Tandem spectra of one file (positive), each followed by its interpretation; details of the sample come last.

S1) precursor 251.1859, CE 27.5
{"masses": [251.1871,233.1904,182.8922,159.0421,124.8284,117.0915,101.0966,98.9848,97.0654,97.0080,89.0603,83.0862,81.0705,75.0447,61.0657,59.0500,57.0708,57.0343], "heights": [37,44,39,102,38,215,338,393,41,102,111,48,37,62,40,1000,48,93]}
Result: Likely formula C12H26O5 ([M+H]+, ion C12H27O5+). Likely class: Organooxygen compounds. Estimated probability 0.95. Retention 33.0 min.
Candidates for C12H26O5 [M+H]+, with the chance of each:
Tetrapropylene glycol, CC(O)COC(C)COC(C)COC(C)CO: 0.31
1-[2-[2-(2-hydroxypropoxy)propoxy]propoxy]propan-2-ol, CC(O)COCC(C)OCC(C)OCC(C)O: 0.06
3-[3-[3-(3-hydroxypropoxy)propoxy]propoxy]propan-1-ol, OCCCOCCCOCCCOCCCO: 0.05
CC(O)COC(C)COCC(C)OCC(C)O: 0.03
other: 0.55
Peak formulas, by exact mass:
251.1871: precursor
117.0915: C6H13O2+
101.0966: C6H13O+
97.0654: C6H9O+
89.0603: C4H9O2+
83.0862: C6H11+
75.0447: C3H7O2+
61.0657: C3H9O+
59.0500: C3H7O+
57.0708: C4H9+
57.0343: C3H5O+

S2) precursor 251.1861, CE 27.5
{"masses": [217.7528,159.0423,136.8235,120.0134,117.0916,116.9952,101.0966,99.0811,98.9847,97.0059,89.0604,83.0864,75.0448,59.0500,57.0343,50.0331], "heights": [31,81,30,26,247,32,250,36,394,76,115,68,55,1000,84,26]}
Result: Likely formula C12H26O5 ([M+H]+, ion C12H27O5+). Likely class: Organooxygen compounds. Estimated probability 0.96. Retention 33.1 min.
Candidates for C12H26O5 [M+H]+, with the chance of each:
Tetrapropylene glycol, CC(O)COC(C)COC(C)COC(C)CO: 0.31
1-[2-[2-(2-hydroxypropoxy)propoxy]propoxy]propan-2-ol, CC(O)COCC(C)OCC(C)OCC(C)O: 0.06
3-[3-[3-(3-hydroxypropoxy)propoxy]propoxy]propan-1-ol, OCCCOCCCOCCCOCCCO: 0.05
CC(O)COC(C)COCC(C)OCC(C)O: 0.03
other: 0.55
Peak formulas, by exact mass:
117.0916: C6H13O2+
101.0966: C6H13O+
89.0604: C4H9O2+
83.0864: C6H11+
75.0448: C3H7O2+
59.0500: C3H7O+
57.0343: C3H5O+

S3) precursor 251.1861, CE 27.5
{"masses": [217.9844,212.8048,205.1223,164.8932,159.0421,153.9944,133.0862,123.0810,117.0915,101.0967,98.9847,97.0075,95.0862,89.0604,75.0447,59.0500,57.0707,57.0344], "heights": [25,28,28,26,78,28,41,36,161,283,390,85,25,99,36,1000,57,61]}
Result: Likely formula C12H26O5 ([M+H]+, ion C12H27O5+). Likely class: Organooxygen compounds. Estimated probability 0.96. Retention 33.3 min.
Candidates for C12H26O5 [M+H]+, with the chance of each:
Tetrapropylene glycol, CC(O)COC(C)COC(C)COC(C)CO: 0.31
1-[2-[2-(2-hydroxypropoxy)propoxy]propoxy]propan-2-ol, CC(O)COCC(C)OCC(C)OCC(C)O: 0.06
3-[3-[3-(3-hydroxypropoxy)propoxy]propoxy]propan-1-ol, OCCCOCCCOCCCOCCCO: 0.05
CC(O)COC(C)COCC(C)OCC(C)O: 0.03
other: 0.55
Peak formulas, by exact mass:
133.0862: C6H13O3+
117.0915: C6H13O2+
101.0967: C6H13O+
89.0604: C4H9O2+
59.0500: C3H7O+
57.0707: C4H9+
57.0344: C3H5O+

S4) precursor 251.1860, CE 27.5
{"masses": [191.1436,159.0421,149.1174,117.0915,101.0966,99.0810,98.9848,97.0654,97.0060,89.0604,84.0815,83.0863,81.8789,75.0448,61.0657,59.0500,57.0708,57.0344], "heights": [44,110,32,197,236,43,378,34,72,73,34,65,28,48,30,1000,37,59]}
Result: Likely formula C12H26O5 ([M+H]+, ion C12H27O5+). Likely class: Organooxygen compounds. Estimated probability 0.95. Retention 33.5 min.
Candidates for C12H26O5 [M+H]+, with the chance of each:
Tetrapropylene glycol, CC(O)COC(C)COC(C)COC(C)CO: 0.31
1-[2-[2-(2-hydroxypropoxy)propoxy]propoxy]propan-2-ol, CC(O)COCC(C)OCC(C)OCC(C)O: 0.06
3-[3-[3-(3-hydroxypropoxy)propoxy]propoxy]propan-1-ol, OCCCOCCCOCCCOCCCO: 0.05
CC(O)COC(C)COCC(C)OCC(C)O: 0.03
other: 0.55
Peak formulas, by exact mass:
117.0915: C6H13O2+
101.0966: C6H13O+
99.0810: C6H11O+
89.0604: C4H9O2+
83.0863: C6H11+
75.0448: C3H7O2+
59.0500: C3H7O+
57.0344: C3H5O+

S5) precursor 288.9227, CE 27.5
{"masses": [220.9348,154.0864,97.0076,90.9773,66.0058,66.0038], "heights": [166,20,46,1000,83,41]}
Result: Unassigned. Retention 33.5 min.

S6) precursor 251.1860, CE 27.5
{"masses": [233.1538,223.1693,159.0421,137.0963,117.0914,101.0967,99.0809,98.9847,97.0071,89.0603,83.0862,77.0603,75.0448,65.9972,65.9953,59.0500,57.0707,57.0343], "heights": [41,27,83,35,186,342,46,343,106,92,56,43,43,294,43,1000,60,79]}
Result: Likely formula C12H26O5 ([M+H]+, ion C12H27O5+). Likely class: Organooxygen compounds. Estimated probability 0.96. Retention 33.7 min.
Candidates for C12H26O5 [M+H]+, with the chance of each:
Tetrapropylene glycol, CC(O)COC(C)COC(C)COC(C)CO: 0.31
1-[2-[2-(2-hydroxypropoxy)propoxy]propoxy]propan-2-ol, CC(O)COCC(C)OCC(C)OCC(C)O: 0.06
3-[3-[3-(3-hydroxypropoxy)propoxy]propoxy]propan-1-ol, OCCCOCCCOCCCOCCCO: 0.05
CC(O)COC(C)COCC(C)OCC(C)O: 0.03
other: 0.55
Peak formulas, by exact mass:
117.0914: C6H13O2+
101.0967: C6H13O+
99.0809: C6H11O+
89.0603: C4H9O2+
83.0862: C6H11+
77.0603: C3H9O2+
75.0448: C3H7O2+
59.0500: C3H7O+
57.0707: C4H9+
57.0343: C3H5O+

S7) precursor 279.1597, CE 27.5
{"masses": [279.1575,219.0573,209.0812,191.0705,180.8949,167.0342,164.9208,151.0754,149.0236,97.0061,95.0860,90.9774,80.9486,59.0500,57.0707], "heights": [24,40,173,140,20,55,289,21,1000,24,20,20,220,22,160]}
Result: Likely formula C16H22O4 ([M+H]+, ion C16H23O4+). Likely class: Benzene and substituted derivatives. Estimated probability 0.92. Retention 33.8 min.
Candidates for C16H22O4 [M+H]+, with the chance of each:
2-O-pentan-2-yl 1-O-propyl benzene-1,2-dicarboxylate, CCCOC(=O)c1ccccc1C(=O)OC(C)CCC: 0.05
Dibutyl phthalate, CCCCOC(=O)c1ccccc1C(=O)OCCCC: 0.04
Diisobutyl phthalate, CC(C)COC(=O)c1ccccc1C(=O)OCC(C)C: 0.03
other: 0.88
Peak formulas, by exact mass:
279.1575: precursor
209.0812: C11H13O4+
191.0705: C11H11O3+
167.0342: C8H7O4+
149.0236: C8H5O3+
57.0707: C4H9+

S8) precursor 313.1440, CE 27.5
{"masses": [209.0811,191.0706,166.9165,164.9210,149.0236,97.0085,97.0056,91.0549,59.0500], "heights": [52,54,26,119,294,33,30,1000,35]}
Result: [M+H]+ of C19H20O4: Benzyl butyl phthalate, CCCCOC(=O)c1ccccc1C(=O)OCc1ccccc1, or an isomer much like it. Likely class: Benzene and substituted derivatives. Estimated probability 0.91. Retention 33.8 min.
Candidates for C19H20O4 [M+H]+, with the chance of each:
Benzyl butyl phthalate, CCCCOC(=O)c1ccccc1C(=O)OCc1ccccc1: 0.91
other: 0.09
Peak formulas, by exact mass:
209.0811: C11H13O4+
191.0706: C11H11O3+
149.0236: C8H5O3+
91.0549: C7H7+

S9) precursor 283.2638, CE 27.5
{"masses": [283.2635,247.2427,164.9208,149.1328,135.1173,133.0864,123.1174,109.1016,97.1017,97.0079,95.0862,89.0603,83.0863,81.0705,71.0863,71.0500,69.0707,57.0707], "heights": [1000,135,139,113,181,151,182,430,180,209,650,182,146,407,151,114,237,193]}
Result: Likely formula C18H34O2 ([M+H]+, ion C18H35O2+). Estimated probability 0.92. Retention 33.8 min.
Peak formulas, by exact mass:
283.2635: precursor
247.2427: C18H31+
149.1328: C11H17+
135.1173: C10H15+
123.1174: C9H15+
109.1016: C8H13+
97.1017: C7H13+
95.0862: C7H11+
83.0863: C6H11+
81.0705: C6H9+
71.0863: C5H11+
71.0500: C4H7O+
69.0707: C5H9+
57.0707: C4H9+

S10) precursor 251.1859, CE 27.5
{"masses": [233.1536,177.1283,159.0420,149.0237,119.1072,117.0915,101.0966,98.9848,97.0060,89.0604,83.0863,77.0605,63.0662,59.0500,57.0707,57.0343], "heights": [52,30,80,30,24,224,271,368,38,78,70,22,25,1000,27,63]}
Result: Likely formula C12H26O5 ([M+H]+, ion C12H27O5+). Likely class: Organooxygen compounds. Estimated probability 0.97. Retention 33.9 min.
Candidates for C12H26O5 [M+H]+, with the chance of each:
Tetrapropylene glycol, CC(O)COC(C)COC(C)COC(C)CO: 0.31
1-[2-[2-(2-hydroxypropoxy)propoxy]propoxy]propan-2-ol, CC(O)COCC(C)OCC(C)OCC(C)O: 0.06
3-[3-[3-(3-hydroxypropoxy)propoxy]propoxy]propan-1-ol, OCCCOCCCOCCCOCCCO: 0.05
CC(O)COC(C)COCC(C)OCC(C)O: 0.03
other: 0.55
Peak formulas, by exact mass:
117.0915: C6H13O2+
101.0966: C6H13O+
89.0604: C4H9O2+
83.0863: C6H11+
59.0500: C3H7O+
57.0343: C3H5O+

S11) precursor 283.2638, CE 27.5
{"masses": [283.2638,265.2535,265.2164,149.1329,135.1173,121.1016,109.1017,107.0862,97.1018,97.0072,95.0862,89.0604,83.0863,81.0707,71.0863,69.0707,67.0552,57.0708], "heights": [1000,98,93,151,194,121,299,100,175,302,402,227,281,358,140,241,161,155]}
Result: Likely formula C18H34O2 ([M+H]+, ion C18H35O2+). Estimated probability 0.93. Retention 34.0 min.
Peak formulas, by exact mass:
283.2638: precursor
265.2535: C18H33O+
149.1329: C11H17+
135.1173: C10H15+
121.1016: C9H13+
109.1017: C8H13+
107.0862: C8H11+
97.1018: C7H13+
95.0862: C7H11+
83.0863: C6H11+
81.0707: C6H9+
71.0863: C5H11+
69.0707: C5H9+
67.0552: C5H7+
57.0708: C4H9+

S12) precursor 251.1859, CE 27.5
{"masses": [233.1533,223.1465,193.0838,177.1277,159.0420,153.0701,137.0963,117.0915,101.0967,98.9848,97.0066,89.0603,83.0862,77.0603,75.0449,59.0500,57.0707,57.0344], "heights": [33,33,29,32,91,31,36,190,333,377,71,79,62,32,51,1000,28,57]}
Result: Likely formula C12H26O5 ([M+H]+, ion C12H27O5+). Likely class: Organooxygen compounds. Estimated probability 0.96. Retention 34.1 min.
Candidates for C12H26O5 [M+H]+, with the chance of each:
Tetrapropylene glycol, CC(O)COC(C)COC(C)COC(C)CO: 0.31
1-[2-[2-(2-hydroxypropoxy)propoxy]propoxy]propan-2-ol, CC(O)COCC(C)OCC(C)OCC(C)O: 0.06
3-[3-[3-(3-hydroxypropoxy)propoxy]propoxy]propan-1-ol, OCCCOCCCOCCCOCCCO: 0.05
CC(O)COC(C)COCC(C)OCC(C)O: 0.03
other: 0.55
Peak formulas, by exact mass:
117.0915: C6H13O2+
101.0967: C6H13O+
89.0603: C4H9O2+
83.0862: C6H11+
75.0449: C3H7O2+
59.0500: C3H7O+
57.0344: C3H5O+

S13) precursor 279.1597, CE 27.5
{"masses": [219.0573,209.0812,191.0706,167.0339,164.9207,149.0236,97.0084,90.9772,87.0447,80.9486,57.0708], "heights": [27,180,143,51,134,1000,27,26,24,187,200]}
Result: Likely formula C16H22O4 ([M+H]+, ion C16H23O4+). Likely class: Benzene and substituted derivatives. Estimated probability 0.94. Retention 34.1 min.
Candidates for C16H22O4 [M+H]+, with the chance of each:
2-O-pentan-2-yl 1-O-propyl benzene-1,2-dicarboxylate, CCCOC(=O)c1ccccc1C(=O)OC(C)CCC: 0.05
Dibutyl phthalate, CCCCOC(=O)c1ccccc1C(=O)OCCCC: 0.04
Diisobutyl phthalate, CC(C)COC(=O)c1ccccc1C(=O)OCC(C)C: 0.03
other: 0.88
Peak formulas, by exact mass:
209.0812: C11H13O4+
191.0706: C11H11O3+
167.0339: C8H7O4+
149.0236: C8H5O3+
57.0708: C4H9+

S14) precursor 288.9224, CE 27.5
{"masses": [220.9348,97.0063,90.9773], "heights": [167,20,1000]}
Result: No annotation. Retention 34.2 min.

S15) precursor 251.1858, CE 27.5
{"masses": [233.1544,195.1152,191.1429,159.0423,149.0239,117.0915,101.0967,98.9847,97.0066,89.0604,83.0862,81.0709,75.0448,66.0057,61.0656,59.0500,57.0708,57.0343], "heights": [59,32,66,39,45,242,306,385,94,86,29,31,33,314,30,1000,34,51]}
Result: Likely formula C12H26O5 ([M+H]+, ion C12H27O5+). Likely class: Organooxygen compounds. Estimated probability 0.95. Retention 34.2 min.
Candidates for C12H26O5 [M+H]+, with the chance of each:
Tetrapropylene glycol, CC(O)COC(C)COC(C)COC(C)CO: 0.31
1-[2-[2-(2-hydroxypropoxy)propoxy]propoxy]propan-2-ol, CC(O)COCC(C)OCC(C)OCC(C)O: 0.06
3-[3-[3-(3-hydroxypropoxy)propoxy]propoxy]propan-1-ol, OCCCOCCCOCCCOCCCO: 0.05
CC(O)COC(C)COCC(C)OCC(C)O: 0.03
other: 0.55
Peak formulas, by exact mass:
117.0915: C6H13O2+
101.0967: C6H13O+
89.0604: C4H9O2+
59.0500: C3H7O+
57.0343: C3H5O+

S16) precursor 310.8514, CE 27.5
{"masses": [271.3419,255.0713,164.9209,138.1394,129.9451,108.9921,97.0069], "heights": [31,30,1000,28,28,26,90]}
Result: No annotation. Retention 34.3 min.

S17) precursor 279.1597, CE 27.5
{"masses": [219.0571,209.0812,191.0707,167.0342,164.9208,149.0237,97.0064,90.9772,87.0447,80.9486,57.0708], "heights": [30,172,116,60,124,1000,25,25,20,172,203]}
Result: Likely formula C16H22O4 ([M+H]+, ion C16H23O4+). Likely class: Benzene and substituted derivatives. Estimated probability 0.94. Retention 34.3 min.
Candidates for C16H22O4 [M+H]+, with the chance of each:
2-O-pentan-2-yl 1-O-propyl benzene-1,2-dicarboxylate, CCCOC(=O)c1ccccc1C(=O)OC(C)CCC: 0.06
Dibutyl phthalate, CCCCOC(=O)c1ccccc1C(=O)OCCCC: 0.04
Diisobutyl phthalate, CC(C)COC(=O)c1ccccc1C(=O)OCC(C)C: 0.03
other: 0.87
Peak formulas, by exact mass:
209.0812: C11H13O4+
191.0707: C11H11O3+
167.0342: C8H7O4+
149.0237: C8H5O3+
57.0708: C4H9+

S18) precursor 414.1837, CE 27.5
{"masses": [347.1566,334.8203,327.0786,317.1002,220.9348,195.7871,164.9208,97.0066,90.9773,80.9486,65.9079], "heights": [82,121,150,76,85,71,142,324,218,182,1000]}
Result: No confident match or formula. Retention 34.4 min.

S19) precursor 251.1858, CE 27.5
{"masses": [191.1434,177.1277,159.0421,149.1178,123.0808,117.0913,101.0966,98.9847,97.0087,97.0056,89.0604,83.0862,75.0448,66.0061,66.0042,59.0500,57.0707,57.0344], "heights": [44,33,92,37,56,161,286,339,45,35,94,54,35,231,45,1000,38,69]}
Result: Likely formula C12H26O5 ([M+H]+, ion C12H27O5+). Likely class: Organooxygen compounds. Estimated probability 0.95. Retention 34.4 min.
Candidates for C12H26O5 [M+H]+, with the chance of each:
Tetrapropylene glycol, CC(O)COC(C)COC(C)COC(C)CO: 0.31
1-[2-[2-(2-hydroxypropoxy)propoxy]propoxy]propan-2-ol, CC(O)COCC(C)OCC(C)OCC(C)O: 0.06
3-[3-[3-(3-hydroxypropoxy)propoxy]propoxy]propan-1-ol, OCCCOCCCOCCCOCCCO: 0.05
CC(O)COC(C)COCC(C)OCC(C)O: 0.03
other: 0.55
Peak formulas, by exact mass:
123.0808: C8H11O+
117.0913: C6H13O2+
101.0966: C6H13O+
89.0604: C4H9O2+
83.0862: C6H11+
59.0500: C3H7O+
57.0344: C3H5O+

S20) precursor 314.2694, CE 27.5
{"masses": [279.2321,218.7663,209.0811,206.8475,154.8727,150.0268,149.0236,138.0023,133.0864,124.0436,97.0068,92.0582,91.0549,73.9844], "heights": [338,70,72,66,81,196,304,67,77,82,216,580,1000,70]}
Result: The ion is C18H36NO3+. This ion alone may not settle the call. Estimated probability 0.91. Retention 34.5 min.
Peak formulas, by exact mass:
279.2321: C18H31O2+
91.0549: C7H7+

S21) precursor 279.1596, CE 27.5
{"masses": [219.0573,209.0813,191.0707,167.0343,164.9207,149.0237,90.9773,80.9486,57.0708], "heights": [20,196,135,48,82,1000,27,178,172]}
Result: Likely formula C16H22O4 ([M+H]+, ion C16H23O4+). Likely class: Benzene and substituted derivatives. Estimated probability 0.94. Retention 34.5 min.
Candidates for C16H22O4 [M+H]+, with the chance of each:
2-O-pentan-2-yl 1-O-propyl benzene-1,2-dicarboxylate, CCCOC(=O)c1ccccc1C(=O)OC(C)CCC: 0.05
Dibutyl phthalate, CCCCOC(=O)c1ccccc1C(=O)OCCCC: 0.04
Diisobutyl phthalate, CC(C)COC(=O)c1ccccc1C(=O)OCC(C)C: 0.03
other: 0.88
Peak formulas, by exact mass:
209.0813: C11H13O4+
191.0707: C11H11O3+
167.0343: C8H7O4+
149.0237: C8H5O3+
57.0708: C4H9+

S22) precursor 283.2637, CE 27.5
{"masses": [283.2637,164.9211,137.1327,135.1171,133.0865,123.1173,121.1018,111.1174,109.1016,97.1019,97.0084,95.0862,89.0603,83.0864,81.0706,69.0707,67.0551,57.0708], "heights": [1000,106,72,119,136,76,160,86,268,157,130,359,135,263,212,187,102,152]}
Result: Likely formula C18H34O2 ([M+H]+, ion C18H35O2+). Estimated probability 0.90. Retention 34.5 min.
Peak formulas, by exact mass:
283.2637: precursor
137.1327: C10H17+
135.1171: C10H15+
123.1173: C9H15+
121.1018: C9H13+
111.1174: C8H15+
109.1016: C8H13+
97.1019: C7H13+
95.0862: C7H11+
83.0864: C6H11+
81.0706: C6H9+
69.0707: C5H9+
67.0551: C5H7+
57.0708: C4H9+

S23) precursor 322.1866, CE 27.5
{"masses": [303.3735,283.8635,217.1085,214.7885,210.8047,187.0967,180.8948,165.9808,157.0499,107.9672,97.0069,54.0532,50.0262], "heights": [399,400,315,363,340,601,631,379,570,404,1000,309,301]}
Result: No annotation. Retention 34.5 min.

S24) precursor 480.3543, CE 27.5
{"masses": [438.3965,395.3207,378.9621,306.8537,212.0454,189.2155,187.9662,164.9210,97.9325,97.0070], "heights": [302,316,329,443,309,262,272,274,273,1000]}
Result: No confident match or formula. Retention 34.6 min.

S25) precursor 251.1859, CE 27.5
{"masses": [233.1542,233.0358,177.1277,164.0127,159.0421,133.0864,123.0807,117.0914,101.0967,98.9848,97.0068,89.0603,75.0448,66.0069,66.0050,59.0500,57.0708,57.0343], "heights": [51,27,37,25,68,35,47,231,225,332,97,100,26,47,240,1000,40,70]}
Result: Likely formula C12H26O5 ([M+H]+, ion C12H27O5+). Likely class: Organooxygen compounds. Estimated probability 0.95. Retention 34.6 min.
Candidates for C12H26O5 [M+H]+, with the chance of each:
Tetrapropylene glycol, CC(O)COC(C)COC(C)COC(C)CO: 0.31
1-[2-[2-(2-hydroxypropoxy)propoxy]propoxy]propan-2-ol, CC(O)COCC(C)OCC(C)OCC(C)O: 0.06
3-[3-[3-(3-hydroxypropoxy)propoxy]propoxy]propan-1-ol, OCCCOCCCOCCCOCCCO: 0.05
CC(O)COC(C)COCC(C)OCC(C)O: 0.03
other: 0.55
Peak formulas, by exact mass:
123.0807: C8H11O+
117.0914: C6H13O2+
101.0967: C6H13O+
89.0603: C4H9O2+
59.0500: C3H7O+
57.0708: C4H9+
57.0343: C3H5O+

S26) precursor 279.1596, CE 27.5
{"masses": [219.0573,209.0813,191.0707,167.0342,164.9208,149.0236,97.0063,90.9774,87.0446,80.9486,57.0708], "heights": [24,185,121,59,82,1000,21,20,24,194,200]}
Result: Likely formula C16H22O4 ([M+H]+, ion C16H23O4+). Likely class: Benzene and substituted derivatives. Estimated probability 0.94. Retention 34.7 min.
Candidates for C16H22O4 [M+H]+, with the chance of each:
2-O-pentan-2-yl 1-O-propyl benzene-1,2-dicarboxylate, CCCOC(=O)c1ccccc1C(=O)OC(C)CCC: 0.06
Dibutyl phthalate, CCCCOC(=O)c1ccccc1C(=O)OCCCC: 0.04
Diisobutyl phthalate, CC(C)COC(=O)c1ccccc1C(=O)OCC(C)C: 0.03
other: 0.87
Peak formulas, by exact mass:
209.0813: C11H13O4+
191.0707: C11H11O3+
167.0342: C8H7O4+
149.0236: C8H5O3+
57.0708: C4H9+

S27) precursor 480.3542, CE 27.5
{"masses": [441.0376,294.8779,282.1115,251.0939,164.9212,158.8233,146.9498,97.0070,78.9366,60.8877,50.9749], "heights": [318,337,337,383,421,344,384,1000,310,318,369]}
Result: Unassigned. Retention 34.8 min.

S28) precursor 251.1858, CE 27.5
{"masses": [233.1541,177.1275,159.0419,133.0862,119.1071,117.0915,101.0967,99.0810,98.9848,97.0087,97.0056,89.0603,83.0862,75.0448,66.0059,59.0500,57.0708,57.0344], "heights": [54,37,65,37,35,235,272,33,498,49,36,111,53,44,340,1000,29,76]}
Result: Likely formula C12H26O5 ([M+H]+, ion C12H27O5+). Likely class: Organooxygen compounds. Estimated probability 0.95. Retention 34.8 min.
Candidates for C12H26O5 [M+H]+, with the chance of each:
Tetrapropylene glycol, CC(O)COC(C)COC(C)COC(C)CO: 0.31
1-[2-[2-(2-hydroxypropoxy)propoxy]propoxy]propan-2-ol, CC(O)COCC(C)OCC(C)OCC(C)O: 0.06
3-[3-[3-(3-hydroxypropoxy)propoxy]propoxy]propan-1-ol, OCCCOCCCOCCCOCCCO: 0.05
CC(O)COC(C)COCC(C)OCC(C)O: 0.03
other: 0.55
Peak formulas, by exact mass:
117.0915: C6H13O2+
101.0967: C6H13O+
89.0603: C4H9O2+
83.0862: C6H11+
75.0448: C3H7O2+
59.0500: C3H7O+
57.0344: C3H5O+

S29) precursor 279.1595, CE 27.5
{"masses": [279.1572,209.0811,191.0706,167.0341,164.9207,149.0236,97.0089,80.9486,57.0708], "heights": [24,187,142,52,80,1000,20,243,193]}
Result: Likely formula C16H22O4 ([M+H]+, ion C16H23O4+). Likely class: Benzene and substituted derivatives. Estimated probability 0.94. Retention 34.9 min.
Candidates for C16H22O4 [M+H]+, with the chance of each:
2-O-pentan-2-yl 1-O-propyl benzene-1,2-dicarboxylate, CCCOC(=O)c1ccccc1C(=O)OC(C)CCC: 0.05
Dibutyl phthalate, CCCCOC(=O)c1ccccc1C(=O)OCCCC: 0.04
Diisobutyl phthalate, CC(C)COC(=O)c1ccccc1C(=O)OCC(C)C: 0.03
other: 0.88
Peak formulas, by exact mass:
279.1572: precursor
209.0811: C11H13O4+
191.0706: C11H11O3+
167.0341: C8H7O4+
149.0236: C8H5O3+
57.0708: C4H9+

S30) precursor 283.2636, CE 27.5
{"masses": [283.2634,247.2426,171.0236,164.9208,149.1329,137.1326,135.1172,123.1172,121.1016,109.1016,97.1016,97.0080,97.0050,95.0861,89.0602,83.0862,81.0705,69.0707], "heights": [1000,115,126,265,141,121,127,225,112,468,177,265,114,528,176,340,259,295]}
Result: Likely formula C18H34O2 ([M+H]+, ion C18H35O2+). Estimated probability 0.89. Retention 34.9 min.
Peak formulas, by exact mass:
283.2634: precursor
247.2426: C18H31+
149.1329: C11H17+
137.1326: C10H17+
135.1172: C10H15+
123.1172: C9H15+
121.1016: C9H13+
109.1016: C8H13+
97.1016: C7H13+
95.0861: C7H11+
83.0862: C6H11+
81.0705: C6H9+
69.0707: C5H9+

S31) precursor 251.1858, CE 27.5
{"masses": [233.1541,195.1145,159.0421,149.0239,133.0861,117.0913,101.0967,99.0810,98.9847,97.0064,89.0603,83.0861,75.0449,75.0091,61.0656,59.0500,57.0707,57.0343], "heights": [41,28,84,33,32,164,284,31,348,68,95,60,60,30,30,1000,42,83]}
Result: Likely formula C12H26O5 ([M+H]+, ion C12H27O5+). Likely class: Organooxygen compounds. Estimated probability 0.97. Retention 35.0 min.
Candidates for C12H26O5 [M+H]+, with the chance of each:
Tetrapropylene glycol, CC(O)COC(C)COC(C)COC(C)CO: 0.31
1-[2-[2-(2-hydroxypropoxy)propoxy]propoxy]propan-2-ol, CC(O)COCC(C)OCC(C)OCC(C)O: 0.06
3-[3-[3-(3-hydroxypropoxy)propoxy]propoxy]propan-1-ol, OCCCOCCCOCCCOCCCO: 0.05
CC(O)COC(C)COCC(C)OCC(C)O: 0.03
other: 0.55
Peak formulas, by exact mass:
117.0913: C6H13O2+
101.0967: C6H13O+
89.0603: C4H9O2+
83.0861: C6H11+
75.0449: C3H7O2+
59.0500: C3H7O+
57.0707: C4H9+
57.0343: C3H5O+

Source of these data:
Organism or sample type: Homo sapiens
Acquired on: Thermo Q Exactive Orbitrap
Preparation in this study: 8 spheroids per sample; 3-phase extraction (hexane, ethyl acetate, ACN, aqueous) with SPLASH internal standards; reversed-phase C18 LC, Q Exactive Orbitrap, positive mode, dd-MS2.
Sample: treatment: adipogenic differentiation cocktail; extract: ACN phase; method: ACN phase; reversed phase C18; positive mode; strain: TERT-hWA; time: day 6; material: Adipocyte spheroids
Title: Time-resolved lipidomics analysis of TERT-hWA adipocytes upon differentiation
Accession: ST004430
